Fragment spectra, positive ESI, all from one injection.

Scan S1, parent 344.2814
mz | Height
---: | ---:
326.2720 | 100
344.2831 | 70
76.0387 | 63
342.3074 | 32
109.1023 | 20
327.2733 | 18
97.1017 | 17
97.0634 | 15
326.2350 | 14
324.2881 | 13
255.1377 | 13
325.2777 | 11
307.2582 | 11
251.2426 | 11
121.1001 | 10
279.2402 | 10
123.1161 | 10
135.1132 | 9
The ion is C19H38NO4+. Observed at 493 s.
Fragment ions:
344.2831: C19H38NO4+ (precursor)
326.2720: C19H36NO3+ loss of H2O
123.1161: C9H15+
109.1023: C8H13+
97.1017: C7H13+
76.0387: C2H6NO2+

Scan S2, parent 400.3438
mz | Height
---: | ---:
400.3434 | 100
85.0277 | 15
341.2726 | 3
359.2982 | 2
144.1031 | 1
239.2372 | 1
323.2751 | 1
acylcarnitine; CAR 16:0; C23H45NO4; [M+H]+. Observed at 484 s.
Fragment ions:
400.3434: C23H46NO4+ (precursor)
239.2372: C16H31O+ loss of C7H15NO3
144.1031: C7H14NO2+
85.0277: C4H5O2+

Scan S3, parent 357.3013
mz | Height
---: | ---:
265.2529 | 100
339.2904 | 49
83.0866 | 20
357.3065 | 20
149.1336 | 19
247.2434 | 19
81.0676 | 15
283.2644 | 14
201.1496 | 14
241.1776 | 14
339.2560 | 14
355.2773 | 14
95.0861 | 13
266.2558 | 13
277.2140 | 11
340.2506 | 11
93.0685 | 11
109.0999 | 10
The ion is C21H41O4+. Observed at 504 s.
Fragment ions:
339.2904: C21H39O3+ loss of H2O
283.2644: C18H35O2+ loss of C3H6O2
265.2529: C18H33O+ loss of C3H8O3
247.2434: C18H31+ loss of C3H10O4
201.1496: C11H21O3+ loss of C10H20O
149.1336: C11H17+
95.0861: C7H11+
83.0866: C6H11+

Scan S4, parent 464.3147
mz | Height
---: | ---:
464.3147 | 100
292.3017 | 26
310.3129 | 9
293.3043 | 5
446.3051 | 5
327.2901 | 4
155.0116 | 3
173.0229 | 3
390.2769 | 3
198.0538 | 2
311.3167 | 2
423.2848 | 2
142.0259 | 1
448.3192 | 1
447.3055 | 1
Likely formula C23H46NO6P ([M+H]+, ion C23H47NO6P+). Likely class: Glycerophospholipids. Observed at 476 s.
Fragment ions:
464.3147: C23H47NO6P+ (precursor)
446.3051: C23H45NO5P+ loss of H2O
390.2769: C20H41NO4P+ loss of C3H6O2
327.2901: C20H39O3+ loss of C3H8NO3P
310.3129: C20H40NO+ loss of C3H7O5P
292.3017: C20H38N+ loss of C3H9O6P
198.0538: C5H13NO5P+
155.0116: C3H8O5P+
142.0259: C2H9NO4P+
Ranked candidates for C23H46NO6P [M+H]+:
CCCCCC=CCC=CCCCCCCCCNCCOP(=O)(O)OCC(O)CO (in silico): 0.14
not listed: 0.86

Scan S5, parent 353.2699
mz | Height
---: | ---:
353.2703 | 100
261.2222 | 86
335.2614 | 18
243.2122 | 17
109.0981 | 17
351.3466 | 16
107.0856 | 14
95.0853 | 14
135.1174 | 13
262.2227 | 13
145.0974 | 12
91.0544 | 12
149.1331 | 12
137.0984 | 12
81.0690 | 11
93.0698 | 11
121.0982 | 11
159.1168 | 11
The ion is C21H37O4+. Observed at 509 s.
Fragment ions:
353.2703: C21H37O4+ (precursor)
335.2614: C21H35O3+ loss of H2O
261.2222: C18H29O+ loss of C3H8O3
243.2122: C18H27+ loss of C3H10O4
159.1168: C12H15+ loss of C9H22O4
149.1331: C11H17+
135.1174: C10H15+
107.0856: C8H11+
95.0853: C7H11+
93.0698: C7H9+
91.0544: C7H7+
81.0690: C6H9+

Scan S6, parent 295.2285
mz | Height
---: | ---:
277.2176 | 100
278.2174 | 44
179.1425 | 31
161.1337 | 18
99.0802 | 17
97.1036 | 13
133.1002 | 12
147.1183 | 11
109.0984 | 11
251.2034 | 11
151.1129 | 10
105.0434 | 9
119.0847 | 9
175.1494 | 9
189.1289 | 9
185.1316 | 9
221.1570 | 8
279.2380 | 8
The ion is C18H31O3+. Observed at 471 s.
Fragment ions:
277.2176: C18H29O2+ loss of H2O
251.2034: C16H27O2+ loss of C2H4O
179.1425: C12H19O+ loss of C6H12O2
175.1494: C13H19+ loss of C5H12O3
161.1337: C12H17+ loss of C6H14O3
151.1129: C10H15O+ loss of C8H16O2
147.1183: C11H15+ loss of C7H16O3
119.0847: C9H11+ loss of C9H20O3
99.0802: C6H11O+ loss of C12H20O2

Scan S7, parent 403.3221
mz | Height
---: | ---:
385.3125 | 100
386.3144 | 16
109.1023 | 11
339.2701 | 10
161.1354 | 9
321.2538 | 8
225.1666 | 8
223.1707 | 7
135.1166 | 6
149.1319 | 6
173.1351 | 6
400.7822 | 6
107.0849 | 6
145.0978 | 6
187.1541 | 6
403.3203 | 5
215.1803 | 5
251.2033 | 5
The ion is C26H43O3+. Likely class: Steroids and steroid derivatives. Observed at 522 s.
Fragment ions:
403.3203: C26H43O3+ (precursor)
385.3125: C26H41O2+ loss of H2O
339.2701: C24H35O+ loss of C2H8O2
251.2033: C16H27O2+ loss of C10H16O
223.1707: C14H23O2+ loss of C12H20O
215.1803: C16H23+ loss of C10H20O3
149.1319: C11H17+
135.1166: C10H15+
109.1023: C8H13+
107.0849: C8H11+

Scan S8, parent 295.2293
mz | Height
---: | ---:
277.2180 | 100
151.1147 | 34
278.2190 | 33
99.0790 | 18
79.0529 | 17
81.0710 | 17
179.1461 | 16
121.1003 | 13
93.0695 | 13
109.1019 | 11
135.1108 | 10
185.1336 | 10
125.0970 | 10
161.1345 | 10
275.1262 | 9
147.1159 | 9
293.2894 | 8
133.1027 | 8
The ion is C18H31O3+. Observed at 472 s.
Fragment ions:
277.2180: C18H29O2+ loss of H2O
133.1027: C10H13+ loss of C8H18O3
125.0970: C8H13O+ loss of C10H18O2
121.1003: C9H13+ loss of C9H18O3
109.1019: C8H13+ loss of C10H18O3
93.0695: C7H9+
81.0710: C6H9+

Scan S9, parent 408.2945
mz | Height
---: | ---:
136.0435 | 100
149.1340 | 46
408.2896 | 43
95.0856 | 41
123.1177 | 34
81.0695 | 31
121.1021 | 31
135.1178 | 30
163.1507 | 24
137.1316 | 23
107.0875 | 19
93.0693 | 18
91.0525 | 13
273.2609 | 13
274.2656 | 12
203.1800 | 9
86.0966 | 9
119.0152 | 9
Likely formula C24H41NO2S ([M+H]+, ion C24H42NO2S+). Likely class: Prenol lipids. Observed at 498 s.
Fragment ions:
408.2896: C24H42NO2S+ (precursor)
274.2656: C20H34+•
273.2609: C17H37S+ loss of C7H5NO2
203.1800: C15H23+
149.1340: C11H17+
136.0435: C4H10NO2S+
135.1178: C10H15+
123.1177: C9H15+
121.1021: C9H13+
95.0856: C7H11+
93.0693: C7H9+
86.0966: C5H12N+
81.0695: C6H9+
Ranked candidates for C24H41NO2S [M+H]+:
COC(=O)C(N)CSCC=C(C)CCC=C(C)CCC=C(C)CCC=C(C)C: 0.33
COC(=O)C(CS)NCC=C(C)CCC=C(C)CCC=C(C)CCC=C(C)C: 0.05
COC(=O)C(N)CSC(C=C(C)CCC=C(C)C)CC=C(C)CCC=C(C)C: 0.03
not listed: 0.59

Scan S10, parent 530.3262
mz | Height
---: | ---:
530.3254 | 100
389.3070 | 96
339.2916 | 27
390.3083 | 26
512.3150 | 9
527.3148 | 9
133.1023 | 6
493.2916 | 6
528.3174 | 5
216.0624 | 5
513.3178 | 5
Level 3: LPE 22:4 | C27H48NO7P | [M+H]+. Observed at 470 s.
Fragment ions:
530.3254: C27H49NO7P+ (precursor)
512.3150: C27H47NO6P+ loss of H2O
389.3070: C25H41O3+ loss of C2H8NO4P
339.2916: C21H39O3+ loss of C6H10NO4P
216.0624: C5H15NO6P+
133.1023: C10H13+

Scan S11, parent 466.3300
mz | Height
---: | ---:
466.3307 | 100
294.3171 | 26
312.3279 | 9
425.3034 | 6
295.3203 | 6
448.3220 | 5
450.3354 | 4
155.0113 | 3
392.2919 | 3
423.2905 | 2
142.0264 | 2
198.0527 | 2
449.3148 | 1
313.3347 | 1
Likely formula C23H48NO6P ([M+H]+, ion C23H49NO6P+). Likely class: Glycerophospholipids. Observed at 515 s.
Fragment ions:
466.3307: C23H49NO6P+ (precursor)
448.3220: C23H47NO5P+ loss of H2O
425.3034: C21H46O6P+ loss of C2H3N
423.2905: C21H44O6P+ loss of C2H5N
392.2919: C20H43NO4P+ loss of C3H6O2
312.3279: C20H42NO+ loss of C3H7O5P
294.3171: C20H40N+ loss of C3H9O6P
198.0527: C5H13NO5P+
155.0113: C3H8O5P+
142.0264: C2H9NO4P+
Ranked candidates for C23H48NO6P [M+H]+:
CCCCCCCCC=CCCCCCCCCNCCOP(=O)(O)OCC(O)CO (in silico): 0.09
not listed: 0.91

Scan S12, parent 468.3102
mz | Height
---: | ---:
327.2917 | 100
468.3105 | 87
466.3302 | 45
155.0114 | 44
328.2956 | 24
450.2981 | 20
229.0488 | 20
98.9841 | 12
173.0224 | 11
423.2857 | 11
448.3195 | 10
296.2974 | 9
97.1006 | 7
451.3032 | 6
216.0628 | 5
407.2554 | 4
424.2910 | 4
Lipid: LPE 17:0 (C22H46NO7P, [M+H]+). Branching and the place of the chain on the backbone are not determined. Observed at 472 s.
Fragment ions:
468.3105: C22H47NO7P+ (precursor)
450.2981: C22H45NO6P+ loss of H2O
423.2857: C21H44O6P+ loss of CH3NO
407.2554: C20H40O6P+ loss of C2H7NO
327.2917: C20H39O3+ loss of C2H8NO4P
296.2974: C19H38NO+ loss of C3H9O6P
216.0628: C5H15NO6P+
173.0224: C3H10O6P+
155.0114: C3H8O5P+
98.9841: H4O4P+
97.1006: C7H13+

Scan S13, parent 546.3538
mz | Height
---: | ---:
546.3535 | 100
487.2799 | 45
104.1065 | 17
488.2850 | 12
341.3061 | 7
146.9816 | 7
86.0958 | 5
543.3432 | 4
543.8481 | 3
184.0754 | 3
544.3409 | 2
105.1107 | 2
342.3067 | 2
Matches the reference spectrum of LPC 18:0: C26H54NO7P, ion [M+Na]+. Class: lysophosphatidylcholine. Observed at 504 s.
Fragment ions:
546.3535: C26H54NNaO7P+ (precursor)
487.2799: C23H45NaO7P+ loss of C3H9N
341.3061: C21H41O3+
146.9816: C2H5NaO4P+
104.1065: C5H14NO+
86.0958: C5H12N+

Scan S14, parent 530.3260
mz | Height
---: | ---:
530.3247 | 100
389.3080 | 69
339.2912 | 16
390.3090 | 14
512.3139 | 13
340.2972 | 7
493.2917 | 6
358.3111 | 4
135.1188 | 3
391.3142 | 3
Fragments are those of a lysophosphatidylethanolamine. Mass fits LPE 22:4, C27H48NO7P, as [M+H]+. The chain is known only by its carbons and double bonds. Observed at 470 s.
Fragment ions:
530.3247: C27H49NO7P+ (precursor)
512.3139: C27H47NO6P+ loss of H2O
389.3080: C25H41O3+ loss of C2H8NO4P
358.3111: C24H40NO+ loss of C3H9O6P
339.2912: C21H39O3+ loss of C6H10NO4P

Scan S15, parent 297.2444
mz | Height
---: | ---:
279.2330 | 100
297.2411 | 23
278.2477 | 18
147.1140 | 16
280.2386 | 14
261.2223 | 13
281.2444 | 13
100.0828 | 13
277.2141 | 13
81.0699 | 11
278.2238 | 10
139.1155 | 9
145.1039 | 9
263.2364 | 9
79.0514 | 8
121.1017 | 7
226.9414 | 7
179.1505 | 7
The ion is C18H33O3+. Observed at 489 s.
Fragment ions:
297.2411: C18H33O3+ (precursor)
279.2330: C18H31O2+ loss of H2O
261.2223: C18H29O+ loss of 2 H2O
121.1017: C9H13+ loss of C9H20O3
81.0699: C6H9+

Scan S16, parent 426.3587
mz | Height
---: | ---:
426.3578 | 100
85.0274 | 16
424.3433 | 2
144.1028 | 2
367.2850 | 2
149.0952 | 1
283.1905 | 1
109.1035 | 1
acylcarnitine; CAR 18:1; C25H47NO4; [M+H]+. Observed at 496 s.
Fragment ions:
426.3578: C25H48NO4+ (precursor)
367.2850: C22H39O4+ loss of C3H9N
283.1905: C16H27O4+ loss of C9H21N
144.1028: C7H14NO2+
85.0274: C4H5O2+

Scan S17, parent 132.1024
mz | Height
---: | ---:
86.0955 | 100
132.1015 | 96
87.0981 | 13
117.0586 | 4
Likely formula C6H13NO2 ([M+H]+, ion C6H14NO2+). Likely class: Carboxylic acids and derivatives. Observed at 473 s.
Fragment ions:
132.1015: C6H14NO2+ (precursor)
86.0955: C5H12N+ loss of CH2O2
Ranked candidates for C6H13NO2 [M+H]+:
Isoleucine, CCC(C)C(N)C(=O)O: 0.30
Leucine, CC(C)CC(N)C(=O)O: 0.05
not listed: 0.65

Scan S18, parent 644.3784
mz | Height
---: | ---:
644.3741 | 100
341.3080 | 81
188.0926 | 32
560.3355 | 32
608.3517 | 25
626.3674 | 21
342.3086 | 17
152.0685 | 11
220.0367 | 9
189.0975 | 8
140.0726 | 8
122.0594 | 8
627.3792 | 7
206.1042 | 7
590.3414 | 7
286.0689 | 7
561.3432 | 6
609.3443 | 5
Likely formula C29H58NO12P ([M+H]+, ion C29H59NO12P+). Likely class: Glycerophospholipids. Observed at 483 s.
Fragment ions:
644.3741: C29H59NO12P+ (precursor)
626.3674: C29H57NO11P+ loss of H2O
609.3443: C29H54O11P+ loss of H2O + NH3
561.3432: C25H54O11P+ loss of C4H5NO
560.3355: C28H51NO8P+ loss of CH8O4
341.3080: C21H41O3+
286.0689: C8H17NO8P+
220.0367: C7H11NO5P+
206.1042: C8H16NO5+
188.0926: C8H14NO4+
122.0594: C7H8NO+
Ranked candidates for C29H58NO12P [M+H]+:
CCCCCCCCCCCCCCCCCC(=O)OCC(O)COP(=O)(O)OCCNCC1(O)OCC(O)C(O)C1O: 0.32
CCCCCCCCCCCCCCCCCC(=O)OC(CO)COP(=O)(O)OCCNCC1(O)OCC(O)C(O)C1O: 0.17
not listed: 0.51

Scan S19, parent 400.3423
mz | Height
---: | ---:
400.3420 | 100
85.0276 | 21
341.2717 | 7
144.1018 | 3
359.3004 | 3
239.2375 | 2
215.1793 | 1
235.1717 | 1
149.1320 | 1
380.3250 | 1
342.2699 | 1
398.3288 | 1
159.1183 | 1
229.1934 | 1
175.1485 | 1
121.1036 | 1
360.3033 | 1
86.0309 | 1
acylcarnitine; CAR 16:0; C23H45NO4; [M+H]+. Observed at 482 s.
Fragment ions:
400.3420: C23H46NO4+ (precursor)
341.2717: C20H37O4+ loss of C3H9N
239.2375: C16H31O+ loss of C7H15NO3
215.1793: C16H23+ loss of C7H23NO4
175.1485: C13H19+
159.1183: C12H15+
149.1320: C11H17+
144.1018: C7H14NO2+
85.0276: C4H5O2+

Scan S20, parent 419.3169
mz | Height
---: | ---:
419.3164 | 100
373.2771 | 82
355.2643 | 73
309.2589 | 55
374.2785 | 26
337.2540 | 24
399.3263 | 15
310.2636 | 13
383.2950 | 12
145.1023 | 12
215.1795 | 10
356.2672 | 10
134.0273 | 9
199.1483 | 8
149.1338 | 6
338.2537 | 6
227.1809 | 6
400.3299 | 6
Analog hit: a known compound | CC(CCC(=O)OCCCCC(O)CO)C1CCC2C3CCC4CC(O)CCC4(C)C3CC(=O)C12C | [M+H]+ | delta -88.0524 | -C4H8O2. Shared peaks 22, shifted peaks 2. That gives C26H42O4 ([M+H]+). The scaffold is a hypothesis. Observed at 487 s.
Fragment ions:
419.3164: C26H43O4+ (precursor)
373.2771: C24H37O3+ loss of C2H6O
355.2643: C24H35O2+ loss of C2H8O2
337.2540: C24H33O+ loss of C2H10O3
309.2589: C23H33+ loss of C3H10O4
227.1809: C17H23+ loss of C9H20O4
215.1795: C16H23+
199.1483: C15H19+
149.1338: C11H17+
145.1023: C11H13+

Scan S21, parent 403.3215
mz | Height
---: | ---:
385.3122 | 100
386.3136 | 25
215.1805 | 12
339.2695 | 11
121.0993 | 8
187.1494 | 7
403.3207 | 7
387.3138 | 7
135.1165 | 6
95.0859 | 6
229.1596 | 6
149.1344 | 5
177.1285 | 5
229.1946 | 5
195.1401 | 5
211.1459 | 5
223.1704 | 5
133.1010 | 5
The ion is C26H43O3+. Likely class: Steroids and steroid derivatives. Observed at 520 s.
Fragment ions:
403.3207: C26H43O3+ (precursor)
385.3122: C26H41O2+ loss of H2O
339.2695: C24H35O+ loss of C2H8O2
229.1946: C17H25+ loss of C9H18O3
229.1596: C16H21O+ loss of C10H22O2
223.1704: C14H23O2+ loss of C12H20O
215.1805: C16H23+ loss of C10H20O3
195.1401: C12H19O2+
187.1494: C14H19+
177.1285: C12H17O+
135.1165: C10H15+
133.1010: C10H13+
95.0859: C7H11+

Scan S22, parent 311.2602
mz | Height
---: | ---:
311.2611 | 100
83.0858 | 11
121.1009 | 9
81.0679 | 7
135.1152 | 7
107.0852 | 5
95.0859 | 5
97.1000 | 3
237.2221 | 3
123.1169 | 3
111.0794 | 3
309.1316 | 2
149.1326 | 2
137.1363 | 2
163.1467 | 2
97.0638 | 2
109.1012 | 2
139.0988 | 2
The ion is C19H35O3+. Observed at 517 s.
Fragment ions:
311.2611: C19H35O3+ (precursor)
237.2221: C16H29O+ loss of C3H6O2
149.1326: C11H17+ loss of C8H18O3
123.1169: C9H15+ loss of C10H20O3
121.1009: C9H13+ loss of C10H22O3
109.1012: C8H13+
107.0852: C8H11+
95.0859: C7H11+
83.0858: C6H11+

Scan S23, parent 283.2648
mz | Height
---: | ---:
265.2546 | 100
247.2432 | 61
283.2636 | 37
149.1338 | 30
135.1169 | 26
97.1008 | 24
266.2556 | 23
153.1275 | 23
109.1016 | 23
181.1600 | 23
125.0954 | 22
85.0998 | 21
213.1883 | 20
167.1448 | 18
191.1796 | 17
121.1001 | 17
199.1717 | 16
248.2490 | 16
Likely formula C18H34O2 ([M+H]+, ion C18H35O2+). Observed at 505 s.
Fragment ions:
283.2636: C18H35O2+ (precursor)
265.2546: C18H33O+ loss of H2O
247.2432: C18H31+ loss of 2 H2O
181.1600: C12H21O+ loss of C6H14O
167.1448: C11H19O+ loss of C7H16O
153.1275: C10H17O+ loss of C8H18O
149.1338: C11H17+ loss of C7H18O2
135.1169: C10H15+ loss of C8H20O2
125.0954: C8H13O+ loss of C10H22O
109.1016: C8H13+ loss of C10H22O2
97.1008: C7H13+ loss of C11H22O2

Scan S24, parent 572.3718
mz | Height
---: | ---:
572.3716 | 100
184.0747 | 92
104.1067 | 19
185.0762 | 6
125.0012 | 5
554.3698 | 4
Level 3: LPC 22:4 | C30H54NO7P | [M+H]+. The chain is known only by its carbons and double bonds. Observed at 476 s.
Fragment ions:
572.3716: C30H55NO7P+ (precursor)
184.0747: C5H15NO4P+
125.0012: C2H6O4P+
104.1067: C5H14NO+

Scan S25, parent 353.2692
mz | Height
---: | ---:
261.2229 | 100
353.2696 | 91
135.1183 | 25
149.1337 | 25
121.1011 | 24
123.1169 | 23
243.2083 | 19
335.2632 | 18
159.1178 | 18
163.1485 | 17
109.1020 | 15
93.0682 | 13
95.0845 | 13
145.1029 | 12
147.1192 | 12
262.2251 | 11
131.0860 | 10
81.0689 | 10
The ion is C21H37O4+. Likely class: Fatty Acyls. Observed at 510 s.
Fragment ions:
353.2696: C21H37O4+ (precursor)
261.2229: C18H29O+ loss of C3H8O3
163.1485: C12H19+ loss of C9H18O4
159.1178: C12H15+ loss of C9H22O4
149.1337: C11H17+
145.1029: C11H13+
135.1183: C10H15+
131.0860: C10H11+
123.1169: C9H15+
121.1011: C9H13+
109.1020: C8H13+
81.0689: C6H9+

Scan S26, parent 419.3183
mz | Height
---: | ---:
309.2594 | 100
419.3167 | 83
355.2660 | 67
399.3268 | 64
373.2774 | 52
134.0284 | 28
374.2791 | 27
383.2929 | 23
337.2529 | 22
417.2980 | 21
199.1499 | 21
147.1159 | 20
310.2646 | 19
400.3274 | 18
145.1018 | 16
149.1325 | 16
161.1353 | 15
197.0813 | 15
Likely formula C26H42O4 ([M+H]+, ion C26H43O4+). Likely class: Steroids and steroid derivatives. Observed at 484 s.
Fragment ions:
419.3167: C26H43O4+ (precursor)
383.2929: C26H39O2+ loss of 2 H2O
373.2774: C24H37O3+ loss of C2H6O
355.2660: C24H35O2+ loss of C2H8O2
337.2529: C24H33O+ loss of C2H10O3
309.2594: C23H33+ loss of C3H10O4
199.1499: C15H19+
197.0813: C10H13O4+
149.1325: C11H17+
145.1018: C11H13+
Ranked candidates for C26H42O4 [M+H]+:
CCOC(=O)CCC(C)C1CCC2C3CCC4CC(O)CCC4(C)C3CC(=O)C12C (in silico): 0.10
not listed: 0.90

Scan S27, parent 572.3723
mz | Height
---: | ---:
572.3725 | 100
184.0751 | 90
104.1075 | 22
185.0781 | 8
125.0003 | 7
Fragments are those of a lysophosphatidylcholine. Mass fits LPC 22:4, C30H54NO7P, as [M+H]+. Double-bond position and branching are not determined. Observed at 475 s.
Fragment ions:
572.3725: C30H55NO7P+ (precursor)
125.0003: C2H6O4P+
104.1075: C5H14NO+

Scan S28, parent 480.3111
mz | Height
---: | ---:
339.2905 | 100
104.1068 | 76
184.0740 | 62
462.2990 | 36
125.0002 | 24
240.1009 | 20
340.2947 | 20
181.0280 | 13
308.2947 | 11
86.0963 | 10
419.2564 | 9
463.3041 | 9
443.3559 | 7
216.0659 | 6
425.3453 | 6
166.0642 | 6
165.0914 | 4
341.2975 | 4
The ion is C23H47NO7P+. Likely class: Glycerophospholipids. Observed at 472 s.
Fragment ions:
462.2990: C23H45NO6P+ loss of H2O
419.2564: C21H40O6P+ loss of C2H7NO
339.2905: C21H39O3+ loss of C2H8NO4P
308.2947: C20H38NO+ loss of C3H9O6P
184.0740: C5H15NO4P+
166.0642: C5H13NO3P+
165.0914: C10H13O2+
125.0002: C2H6O4P+
104.1068: C5H14NO+
86.0963: C5H12N+

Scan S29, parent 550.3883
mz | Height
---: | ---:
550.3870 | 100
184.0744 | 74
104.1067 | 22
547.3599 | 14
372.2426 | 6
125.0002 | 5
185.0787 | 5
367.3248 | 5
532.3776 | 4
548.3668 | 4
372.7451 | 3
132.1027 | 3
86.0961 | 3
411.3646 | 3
[M+H]+ of LPC 20:1, C28H56NO7P (rule-based lipid annotation). Observed at 515 s.
Fragment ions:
550.3870: C28H57NO7P+ (precursor)
532.3776: C28H55NO6P+ loss of H2O
184.0744: C5H15NO4P+
132.1027: C6H14NO2+
125.0002: C2H6O4P+
104.1067: C5H14NO+
86.0961: C5H12N+

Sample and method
Organism: Mus musculus
Mass spectrometer: maXis
Preparation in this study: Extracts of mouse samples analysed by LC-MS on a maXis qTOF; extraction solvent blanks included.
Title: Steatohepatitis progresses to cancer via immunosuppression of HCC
Keywords: HCC, NAFLD, NASH
